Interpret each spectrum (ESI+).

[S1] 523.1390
255.065  24 [C15H11O4+]
269.081  100 [C16H13O4+]
355.095  2
383.091  92 [C24H15O5+]
384.099  77 [C24H16O5+•]
387.086  2
523.138  39 [C31H23O8+ precursor]
Call: Tentative composition C31H23O8+. Confidence 0.62. Retention time: 13.1 min.

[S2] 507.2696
176.992  48 [C3H7NaO5P+]
195.002  83 [C3H9NaO6P+]
229.098  6
269.041  12
278.101  6
313.273  100 [C19H37O3+]
318.734  5
358.444  6
415.221  16 [C19H37NaO6P+ loss of C3H8O3]
507.271  11 [C22H45NaO9P+ precursor]
Call: [M+Na]+ of LPG 16:0, C22H45O9P. Confidence 0.91. Retention time: 13.2 min.

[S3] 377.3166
123.116  33 [C9H15+]
147.836  4
173.163  4 [C9H21N2O+]
238.180  16 [C14H24NO2+]
304.227  100 [C19H30NO2+ loss of C4H11N]
327.035  4
377.316  7 [C23H41N2O2+ precursor]
Call: Likely formula C23H40N2O2 ([M+H]+, ion C23H41N2O2+). Confidence 0.94. Retention time: 13.4 min.

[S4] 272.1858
95.085  5 [C7H11+]
107.085  3
109.101  21 [C8H13+]
111.081  3
125.096  4 [C8H13O+]
135.080  5 [C9H11O+]
137.096  11 [C9H13O+]
139.075  14 [C8H11O2+]
149.132  18 [C11H17+]
151.111  4 [C10H15O+]
151.148  22 [C11H19+]
153.091  4 [C9H13O2+]
167.143  17 [C11H19O+]
177.126  2
191.143  9 [C13H19O+ loss of CH7NO3]
193.159  4 [C13H21O+ loss of CH5NO3]
195.138  100 [C12H19O2+ loss of C2H7NO2]
195.158  4
199.097  3
230.871  3
Call: Likely formula C14H22O4 ([M+NH4]+, ion C14H26NO4+). Confidence 0.97. Retention time: 13.5 min.

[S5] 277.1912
110.060  10 [C6H8NO+]
144.845  6
193.133  42 [C11H17N2O+ loss of C5H8O]
194.117  23 [C11H16NO2+ loss of C5H9N]
203.117  61 [C12H15N2O+ loss of C4H10O]
277.191  100 [C16H25N2O2+ precursor]
Call: Likely formula C16H24N2O2 ([M+H]+, ion C16H25N2O2+). Confidence 0.98. Retention time: 13.5 min.
Candidates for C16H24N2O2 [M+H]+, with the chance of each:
CC(C)(C)C(=O)Nc1cccc(NC(=O)C(C)(C)C)c1, p=0.21
CC(C)(C)C(=O)Nc1ccc(NC(=O)C(C)(C)C)cc1, p=0.09
other, p=0.70

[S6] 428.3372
81.069  65 [C6H9+]
83.085  61 [C6H11+]
93.070  14 [C7H9+]
95.085  100 [C7H11+]
97.101  65 [C7H13+]
107.085  18 [C8H11+]
109.101  65 [C8H13+]
111.116  36 [C8H15+]
114.091  18 [C6H12NO+]
119.085  21 [C9H11+]
121.101  34 [C9H13+]
123.116  49 [C9H15+]
133.101  23 [C10H13+]
135.116  40 [C10H15+]
137.132  22 [C10H17+]
139.111  17 [C9H15O+]
141.127  13 [C9H17O+]
147.116  29 [C11H15+]
149.132  25 [C11H17+]
151.148  13 [C11H19+]
161.132  37 [C12H17+]
163.149  12 [C12H19+]
175.148  28 [C13H19+]
189.164  18 [C14H21+]
205.195  14 [C15H25+]
219.210  12 [C16H27+]
301.289  44
319.299  72 [C22H39O+]
Call: Composition C24H46NO5+; not identified further. Confidence 0.96. Retention time: 13.9 min.

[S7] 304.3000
91.054  100 [C7H7+]
95.043  3
138.972  4
141.168  3
184.066  3
212.237  89 [C14H30N+ loss of C7H8]
304.300  47 [C21H38N+ precursor]
Call: Composition C21H38N+; not identified further. Class: Benzene and substituted derivatives. Confidence 1.00. Retention time: 14.0 min.

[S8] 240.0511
101.141  3
104.062  3
136.021  3
167.993  100 [C7H6NS2+ loss of C4H8O]
179.993  7 [C8H6NS2+ loss of C3H8O]
222.040  11 [C11H12NS2+ loss of H2O]
Call: Likely formula C11H13NOS2 ([M+H]+, ion C11H14NOS2+). Class: Benzothiazoles. Confidence 0.96. Retention time: 14.1 min.
Candidates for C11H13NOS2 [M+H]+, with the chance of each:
3-(1,3-benzothiazol-2-ylsulfanyl)butan-2-ol, CC(O)C(C)Sc1nc2ccccc2s1, p=0.23
1-(1,3-benzothiazol-2-ylsulfanyl)butan-2-ol, CCC(O)CSc1nc2ccccc2s1, p=0.16
4-(1,3-benzothiazol-2-ylsulfanyl)butan-2-ol, CC(O)CCSc1nc2ccccc2s1, p=0.05
other, p=0.56

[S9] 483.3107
159.116  5 [C12H15+]
161.133  5
173.132  15 [C13H17+]
187.148  11 [C14H19+]
211.148  6 [C16H19+]
232.870  4
269.191  5
293.226  8 [C22H29+]
309.224  6
311.237  100 [C22H31O+]
336.757  4
Call: Composition C30H43O5+; not identified further. Confidence 0.99. Retention time: 14.1 min.

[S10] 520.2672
81.069  13 [C6H9+]
83.085  2
88.039  4
91.054  2
93.069  8 [C7H9+]
95.085  18 [C7H11+]
105.069  2
107.085  7 [C8H11+]
109.101  12 [C8H13+]
111.080  2
119.085  4
121.100  11 [C9H13+]
123.116  4
131.085  4 [C10H11+]
133.101  5 [C10H13+]
135.116  5 [C10H15+]
145.101  3
147.116  3
149.132  5 [C11H17+]
159.116  2
161.132  3
173.020  5 [C3H10O6P+]
173.132  3
184.073  2
261.221  5 [C18H29O+]
335.258  100 [C21H35O3+]
348.254  4
Call: Composition C24H43NO9P+; not identified further. Class: Glycerophospholipids. Confidence 0.99. Retention time: 14.4 min.

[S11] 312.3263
83.085  7 [C6H11+]
97.101  5 [C7H13+]
157.137  2
294.315  15 [C20H40N+ loss of H2O]
312.326  100 [C20H42NO+ precursor]
Call: Composition C20H42NO+; not identified further. Confidence 1.00. Retention time: 14.5 min.
Candidates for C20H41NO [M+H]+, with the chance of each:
2-[[(Z)-octadec-9-enyl]amino]ethanol, CCCCCCCCC=CCCCCCCCCNCCO, p=0.11
other, p=0.89

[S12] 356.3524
81.069  10 [C6H9+]
82.073  3
83.085  6 [C6H11+]
88.075  6 [C4H10NO+]
93.069  5 [C7H9+]
95.085  14 [C7H11+]
96.088  7
97.101  6 [C7H13+]
106.086  5 [C4H12NO2+]
107.085  3 [C8H11+]
109.100  11 [C8H13+]
110.104  6
119.085  3 [C9H11+]
121.101  5 [C9H13+]
122.104  4
133.101  4 [C10H13+]
134.104  5
135.117  4 [C10H15+]
148.120  3
150.136  3
162.135  6
163.148  3 [C12H19+]
175.147  3 [C13H19+]
246.229  7
264.240  6
294.315  13 [C20H40N+ loss of C2H6O2]
338.341  13 [C22H44NO+ loss of H2O]
356.352  100 [C22H46NO2+ precursor]
Call: Composition C22H46NO2+; not identified further. Confidence 0.98. Retention time: 14.6 min.

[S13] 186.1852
83.085  9 [C6H11+]
88.075  100 [C4H10NO+ loss of C7H14]
102.091  54 [C5H12NO+ loss of C6H12]
116.106  11 [C6H14NO+ loss of C5H10]
161.118  5
186.185  73 [C11H24NO+ precursor]
Call: Likely formula C11H23NO ([M+H]+, ion C11H24NO+). Confidence 0.99. Retention time: 14.7 min.
Candidates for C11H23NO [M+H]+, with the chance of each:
undecanamide, CCCCCCCCCCC(N)=O, p=0.49
other, p=0.51

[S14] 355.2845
81.070  81 [C6H9+]
83.085  29 [C6H11+]
91.054  11 [C7H7+]
93.070  28 [C7H9+]
95.085  100 [C7H11+]
97.065  12 [C6H9O+]
97.101  26 [C7H13+]
105.070  14 [C8H9+]
107.085  33 [C8H11+]
109.101  73 [C8H13+]
111.117  8 [C8H15+]
119.085  25 [C9H11+]
121.101  55 [C9H13+]
123.117  44 [C9H15+]
133.101  38 [C10H13+]
135.117  35 [C10H15+]
137.132  21 [C10H17+]
147.117  36 [C11H15+]
149.132  31 [C11H17+]
151.148  13 [C11H19+]
161.132  42 [C12H17+]
163.148  35 [C12H19+]
165.164  8 [C12H21+]
175.148  31 [C13H19+]
177.163  9 [C13H21+]
189.164  16 [C14H21+]
245.226  41 [C18H29+]
263.237  36 [C18H31O+ loss of C3H8O3]
Call: Likely formula C21H38O4 ([M+H]+, ion C21H39O4+). Class: Fatty Acyls. Confidence 0.93. Retention time: 14.8 min.

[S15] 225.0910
81.069  6
93.069  4
95.049  23 [C6H7O+]
95.085  5
105.033  100 [C7H5O+]
110.152  5
119.847  4
165.069  66 [C13H9+ loss of C2H4O2]
194.072  6
197.096  51 [C14H13O+ loss of CO]
Call: Composition C15H13O2+; not identified further. Confidence 1.00. Retention time: 14.9 min.
Candidates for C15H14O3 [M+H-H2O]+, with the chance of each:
methyl 2-hydroxy-2,2-diphenylacetate, COC(=O)C(O)(c1ccccc1)c1ccccc1, p=0.12
2-hydroxy-2-methoxy-1,2-diphenylethanone, COC(O)(C(=O)c1ccccc1)c1ccccc1 (in silico), p=0.06
other, p=0.82

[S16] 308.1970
102.091  16 [C5H12NO+]
123.055  18 [C6H7N2O+]
124.039  5 [C6H6NO2+]
141.066  3
151.050  2
206.128  3
207.112  67 [C11H15N2O2+]
223.131  5 [C13H19O3+ loss of C3H7N3]
224.139  100 [C11H18N3O2+ loss of C5H8O]
234.123  11 [C12H16N3O2+ loss of C4H10O]
290.186  7
308.195  6 [C16H26N3O3+ precursor]
Call: Composition C16H26N3O3+; not identified further. Confidence 1.00. Retention time: 15.3 min.

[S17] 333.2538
166.122  6 [C10H16NO+]
193.133  4 [C11H17N2O+]
194.117  3 [C11H16NO2+]
203.117  2 [C12H15N2O+]
232.168  2 [C15H22NO+]
249.196  18 [C15H25N2O+ loss of C5H8O]
250.180  20 [C15H24NO2+ loss of C5H9N]
259.180  31 [C16H23N2O+ loss of C4H10O]
274.236  1
277.191  28 [C16H25N2O2+ loss of C4H8]
298.915  1
315.243  3 [C20H31N2O+ loss of H2O]
315.294  1
333.254  100 [C20H33N2O2+ precursor]
Call: Likely formula C20H32N2O2 ([M+H]+, ion C20H33N2O2+). Class: Benzene and substituted derivatives. Confidence 0.99. Retention time: 15.4 min.
Candidates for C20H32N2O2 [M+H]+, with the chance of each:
CC(C)(C)C(=O)Nc1cc(NC(=O)C(C)(C)C)cc(C(C)(C)C)c1 (in silico), p=0.20
other, p=0.80

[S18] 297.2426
81.070  12 [C6H9+]
83.085  15 [C6H11+]
85.065  7 [C5H9O+]
93.070  13 [C7H9+]
95.085  37 [C7H11+]
97.064  7 [C6H9O+]
97.101  7 [C7H13+]
107.085  24 [C8H11+]
109.101  100 [C8H13+]
111.080  24 [C7H11O+]
111.116  8 [C8H15+]
119.085  8 [C9H11+]
121.101  35 [C9H13+]
123.116  27 [C9H15+]
133.101  12 [C10H13+]
135.116  20 [C10H15+]
137.096  87 [C9H13O+]
137.132  11 [C10H17+]
139.111  21 [C9H15O+]
147.116  14 [C11H15+]
149.132  49 [C11H17+]
151.111  17 [C10H15O+]
151.148  9 [C11H19+]
163.110  6
173.132  14
177.164  6 [C13H21+]
193.962  5
203.179  25 [C15H23+ loss of C3H10O3]
Call: Composition C18H33O3+; not identified further. Confidence 1.00. Retention time: 15.7 min.

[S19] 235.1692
110.071  2
123.044  10 [C7H7O2+]
163.075  4
179.106  100 [C11H15O2+ loss of C4H8]
189.162  2
219.137  4
235.169  67 [C15H23O2+ precursor]
Call: Composition C15H23O2+; not identified further. Confidence 1.00. Retention time: 15.8 min.

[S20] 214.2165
88.075  11 [C4H10NO+]
88.976  4
95.085  5 [C7H11+]
102.091  30 [C5H12NO+]
116.107  15 [C6H14NO+ loss of C7H14]
130.122  6 [C7H16NO+ loss of C6H12]
214.216  100 [C13H28NO+ precursor]
Call: Likely formula C13H27NO ([M+H]+, ion C13H28NO+). Confidence 0.96. Retention time: 15.8 min.
Candidates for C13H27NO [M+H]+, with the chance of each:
N-methyldodecanamide, CCCCCCCCCCCC(=O)NC, p=0.21
Tridecanamide, CCCCCCCCCCCCC(N)=O, p=0.13
other, p=0.66

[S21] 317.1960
83.049  14 [C5H7O+]
111.044  15 [C6H7O2+]
113.059  10 [C6H9O2+]
121.028  3
127.075  13 [C7H11O2+]
129.054  6 [C6H9O3+]
137.059  5 [C8H9O2+]
149.059  6 [C9H9O2+]
155.070  100 [C8H11O3+]
173.081  5 [C8H13O4+]
271.205  3
Call: Tentative composition C16H29O6+. Confidence 0.81. Retention time: 15.8 min.
Candidates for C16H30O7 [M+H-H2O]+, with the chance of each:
6-[2-[2-(2-butoxyethoxy)ethoxy]ethoxy]-6-oxohexanoic acid, CCCCOCCOCCOCCOC(=O)CCCCC(=O)O, p=0.18
CCCCOCCOCCOC(=O)CCCCC(=O)OCCO (in silico), p=0.06
other, p=0.76

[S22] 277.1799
105.069  5 [C8H9+]
121.065  10 [C8H9O+]
127.872  4
133.064  6 [C9H9O+]
133.101  6 [C10H13+]
135.080  18 [C9H11O+]
137.059  10 [C8H9O2+]
161.059  8 [C10H9O2+]
161.096  100 [C11H13O+]
163.075  11 [C10H11O2+]
165.054  15 [C9H9O3+]
175.112  21 [C12H15O+]
175.127  5
177.127  7 [C12H17O+]
179.107  29 [C11H15O2+ loss of C6H10O]
203.106  16 [C13H15O2+ loss of C4H10O]
219.138  17 [C14H19O2+ loss of C3H6O]
221.115  7
235.167  7
Call: Composition C17H25O3+; not identified further. Confidence 1.00. Retention time: 16.0 min.
Candidates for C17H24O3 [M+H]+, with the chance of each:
CC(C)(C)C1=CC(=CC(=O)CO)C=C(C(C)(C)C)C1=O, p=0.10
other, p=0.90

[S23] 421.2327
84.932  5
141.089  7 [C6H14NaO2+]
146.981  100 [C2H5NaO4P+]
149.023  8
203.044  15 [C6H13NaO4P+]
221.055  51 [C6H15NaO5P+]
234.115  4
321.144  87
376.259  25
390.738  5
421.232  33 [C18H39NaO7P+ precursor]
Call: Likely formula C18H39O7P ([M+Na]+, ion C18H39NaO7P+). Class: Organic phosphoric acids and derivatives. Confidence 0.99. Retention time: 16.1 min.
Candidates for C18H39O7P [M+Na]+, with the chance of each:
Tri(butoxyethyl)phosphate, CCCCOCCOP(=O)(OCCOCCCC)OCCOCCCC, p=0.17
other, p=0.83

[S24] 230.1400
82.065  8 [C5H8N+]
107.060  16 [C6H7N2+]
124.086  49 [C6H10N3+]
148.087  23 [C8H10N3+ loss of C4H6N2]
149.081  14 [C7H9N4+ loss of C5H7N]
189.113  9 [C10H13N4+ loss of C2H3N]
207.961  4
230.140  100 [C12H16N5+ precursor]
Call: Composition C12H16N5+; not identified further. Class: Diazines. Confidence 1.00. Retention time: 17.0 min.

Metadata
Acquired on: Orbitrap Fusion
Method: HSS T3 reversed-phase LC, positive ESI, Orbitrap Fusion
Run type: pooled QC
Study: Sorghum Root Metabolomics
Tags: Sorghum, root, plant
